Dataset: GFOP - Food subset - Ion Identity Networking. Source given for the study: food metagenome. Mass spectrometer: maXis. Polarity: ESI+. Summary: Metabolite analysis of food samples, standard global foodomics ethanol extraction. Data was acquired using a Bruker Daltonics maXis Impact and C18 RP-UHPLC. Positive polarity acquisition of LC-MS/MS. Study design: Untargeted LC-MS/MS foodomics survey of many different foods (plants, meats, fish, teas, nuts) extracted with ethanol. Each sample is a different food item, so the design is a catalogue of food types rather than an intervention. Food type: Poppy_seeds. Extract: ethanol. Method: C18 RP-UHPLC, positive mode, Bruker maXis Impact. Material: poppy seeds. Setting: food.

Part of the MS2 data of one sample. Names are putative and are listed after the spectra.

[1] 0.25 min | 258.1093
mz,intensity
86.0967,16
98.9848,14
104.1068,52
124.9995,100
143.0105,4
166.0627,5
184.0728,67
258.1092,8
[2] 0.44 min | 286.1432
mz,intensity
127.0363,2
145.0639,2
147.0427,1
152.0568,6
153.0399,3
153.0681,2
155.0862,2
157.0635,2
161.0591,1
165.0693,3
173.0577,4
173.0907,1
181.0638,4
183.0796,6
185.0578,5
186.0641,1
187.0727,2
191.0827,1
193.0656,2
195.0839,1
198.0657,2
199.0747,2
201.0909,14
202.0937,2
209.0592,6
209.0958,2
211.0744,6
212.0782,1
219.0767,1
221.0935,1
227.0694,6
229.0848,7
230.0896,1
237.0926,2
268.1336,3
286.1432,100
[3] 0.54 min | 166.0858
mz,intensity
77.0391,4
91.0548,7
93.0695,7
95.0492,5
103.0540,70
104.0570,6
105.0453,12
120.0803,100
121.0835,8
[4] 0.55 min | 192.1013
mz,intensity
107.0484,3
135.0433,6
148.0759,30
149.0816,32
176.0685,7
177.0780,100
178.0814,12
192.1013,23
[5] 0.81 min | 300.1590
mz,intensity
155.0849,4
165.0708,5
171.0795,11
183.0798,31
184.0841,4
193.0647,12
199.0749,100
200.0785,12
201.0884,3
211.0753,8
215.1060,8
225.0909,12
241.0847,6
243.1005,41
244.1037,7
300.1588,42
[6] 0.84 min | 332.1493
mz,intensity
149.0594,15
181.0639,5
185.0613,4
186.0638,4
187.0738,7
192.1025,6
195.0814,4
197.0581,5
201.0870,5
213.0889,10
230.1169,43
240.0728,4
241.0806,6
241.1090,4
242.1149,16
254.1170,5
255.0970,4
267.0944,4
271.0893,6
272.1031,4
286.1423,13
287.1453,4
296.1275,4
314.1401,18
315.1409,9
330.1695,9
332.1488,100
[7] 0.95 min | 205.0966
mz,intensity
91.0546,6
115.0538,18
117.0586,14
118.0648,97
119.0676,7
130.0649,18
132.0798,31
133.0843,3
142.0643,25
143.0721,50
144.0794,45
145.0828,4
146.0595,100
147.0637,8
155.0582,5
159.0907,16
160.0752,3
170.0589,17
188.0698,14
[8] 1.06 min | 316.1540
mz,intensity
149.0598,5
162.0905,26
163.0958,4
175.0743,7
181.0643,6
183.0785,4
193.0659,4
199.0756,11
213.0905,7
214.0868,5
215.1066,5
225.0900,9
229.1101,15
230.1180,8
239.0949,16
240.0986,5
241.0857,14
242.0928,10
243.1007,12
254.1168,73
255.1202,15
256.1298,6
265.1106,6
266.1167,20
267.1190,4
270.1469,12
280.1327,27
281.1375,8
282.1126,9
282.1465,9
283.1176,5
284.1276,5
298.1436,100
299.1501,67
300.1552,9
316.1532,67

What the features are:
1 (258.1093): [M+H]+, C8H20NO6P, C[N+](C)(C)CCOP(=O)([O-])OCC(O)CO, Glycero-3-phosphocholine [level 2] A positional isomer or stereoisomer could give the same spectrum.
Peak formulas, by exact mass: 86.0967 = C5H12N+; 98.9848 = H4O4P+; 104.1068 = C5H14NO+ choline; 124.9995 = C2H6O4P+; 166.0627 = C5H13NO3P+ (loss of C3H8O3); 184.0728 = C5H15NO4P+ phosphocholine head group; 258.1092 = C8H21NO6P+ (precursor)
2 (286.1432): Ion C17H20NO3+, likely [M+H]+ of C17H19NO3; structure open. Class: Morphinans.
Peak formulas, by exact mass: 145.0639 = C10H9O+; 147.0427 = C9H7O2+; 157.0635 = C11H9O+; 161.0591 = C10H9O2+; 165.0693 = C13H9+; 181.0638 = C13H9O+; 183.0796 = C13H11O+; 199.0747 = C13H11O2+ (loss of C4H9NO); 201.0909 = C13H13O2+ (loss of C4H7NO); 209.0592 = C14H9O2+ (loss of C3H11NO); 209.0958 = C15H13O+ (loss of C2H7NO2); 211.0744 = C14H11O2+ (loss of C3H9NO); 227.0694 = C14H11O3+ (loss of C3H9N); 229.0848 = C14H13O3+ (loss of C3H7N); 268.1336 = C17H18NO2+ (loss of H2O); 286.1432 = C17H20NO3+ (precursor)
Ranked candidates for C17H19NO3 [M+H]+: 6% CN1CCC23c4c5ccc(O)c4CC1C2C=CC(O)C3O5; 6% CN1CCC2Cc3ccc(O)c4c3C13C2C=CC(O)C3O4; 5% CN1CCC23CC(O)C=CC2C1Cc1c3cc(O)c2c1O2; 83% something else
3 (166.0858): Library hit: Phenylalanine; C9H11NO2; [M+H]+; NC(Cc1ccccc1)C(=O)O.
Peak formulas, by exact mass: 91.0548 = C7H7+ benzyl/tropylium; 93.0695 = C7H9+ (loss of C2H3NO2); 95.0492 = C6H7O+ (loss of C3H5NO); 103.0540 = C8H7+ (loss of CH5NO2); 120.0803 = C8H10N+ phenylalanine immonium
4 (192.1013): Ion formula C11H14NO2+; adduct and structure open.
Peak formulas, by exact mass: 135.0433 = C8H7O2+ (loss of C3H7N); 148.0759 = C9H10NO+ (loss of C2H4O); 177.0780 = C10H11NO2+•; 192.1013 = C11H14NO2+ (precursor)
5 (300.1590): C18H21NO3, [M+H]+: Hydrocodone or an isomer (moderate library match). COc1ccc2c3c1OC1C(=O)CCC4C(C2)N(C)CCC314.
Peak formulas, by exact mass: 171.0795 = C12H11O+; 183.0798 = C13H11O+; 199.0749 = C13H11O2+; 211.0753 = C14H11O2+ (loss of C4H11NO); 215.1060 = C14H15O2+ (loss of C4H7NO); 225.0909 = C15H13O2+ (loss of C3H9NO); 241.0847 = C15H13O3+ (loss of C3H9N); 243.1005 = C15H15O3+ (loss of C3H7N); 300.1588 = C18H22NO3+ (precursor)
6 (332.1493): Ion formula C18H22NO5+; adduct and structure open.
Peak formulas, by exact mass: 149.0594 = C9H9O2+; 181.0639 = C13H9O+; 187.0738 = C12H11O2+; 192.1025 = C11H14NO2+; 197.0581 = C13H9O2+; 230.1169 = C14H16NO2+; 241.1090 = C15H15NO2+•; 242.1149 = C12H18O5+•; 254.1170 = C16H16NO2+ (loss of C2H6O3); 286.1423 = C17H20NO3+ (loss of CH2O2); 296.1275 = C18H18NO3+ (loss of 2 H2O); 332.1488 = C18H22NO5+ (precursor)
Ranked candidates for C18H21NO5 [M+H]+: 27% Pretazettine, COC1C=CC23c4cc5c(cc4C(O)OC2CN(C)C3C1)OCO5; 21% COc1ccc2c3c1OC1C(=O)CC(O)C4(O)C(C2)N(C)CCC314; 9% COc1ccc2c3c1OC1C(=O)CCC4(O)C(C2)[N+](C)([O-])CCC314; 5% CN1CCC23c4c5ccc(CO)c4OC2C(=O)CC(O)C3(O)C1C5; 38% something else
7 (205.0966): Tryptophan, C11H12N2O2, [M+H]+, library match (level 2). SMILES NC(Cc1c[nH]c2ccccc12)C(=O)O.
Peak formulas, by exact mass: 91.0546 = C7H7+; 115.0538 = C9H7+ (loss of C2H6N2O2); 118.0648 = C8H8N+ (loss of C3H5NO2); 130.0649 = C9H8N+ indolylmethyl (quinolinium); 132.0798 = C9H10N+ (loss of C2H3NO2); 142.0643 = C10H8N+ (loss of CH5NO2); 143.0721 = C10H9N+•; 146.0595 = C9H8NO+ (loss of C2H5NO); 159.0907 = C10H11N2+ tryptophan immonium; 170.0589 = C11H8NO+ (loss of H2O + NH3); 188.0698 = C11H10NO2+ (loss of NH3)
8 (316.1540): Ion formula C18H22NO4+; adduct and structure open.
Peak formulas, by exact mass: 149.0598 = C9H9O2+; 162.0905 = C10H12NO+; 175.0743 = C11H11O2+; 181.0643 = C13H9O+; 199.0756 = C13H11O2+; 213.0905 = C14H13O2+; 214.0868 = C13H12NO2+; 215.1066 = C14H15O2+; 225.0900 = C15H13O2+ (loss of C3H9NO2); 229.1101 = C14H15NO2+•; 230.1180 = C14H16NO2+ (loss of C4H6O2); 241.0857 = C15H13O3+ (loss of C3H9NO); 243.1007 = C15H15O3+ (loss of C3H7NO); 254.1168 = C16H16NO2+ (loss of C2H6O2); 266.1167 = C17H16NO2+ (loss of CH6O2); 270.1469 = C17H20NO2+ (loss of CH2O2); 280.1327 = C18H18NO2+ (loss of 2 H2O); 282.1126 = C17H16NO3+ (loss of CH6O); 284.1276 = C17H18NO3+ (loss of CH4O); 298.1436 = C18H20NO3+ (loss of H2O); 299.1501 = C18H21NO3+•; 316.1532 = C18H22NO4+ (precursor)
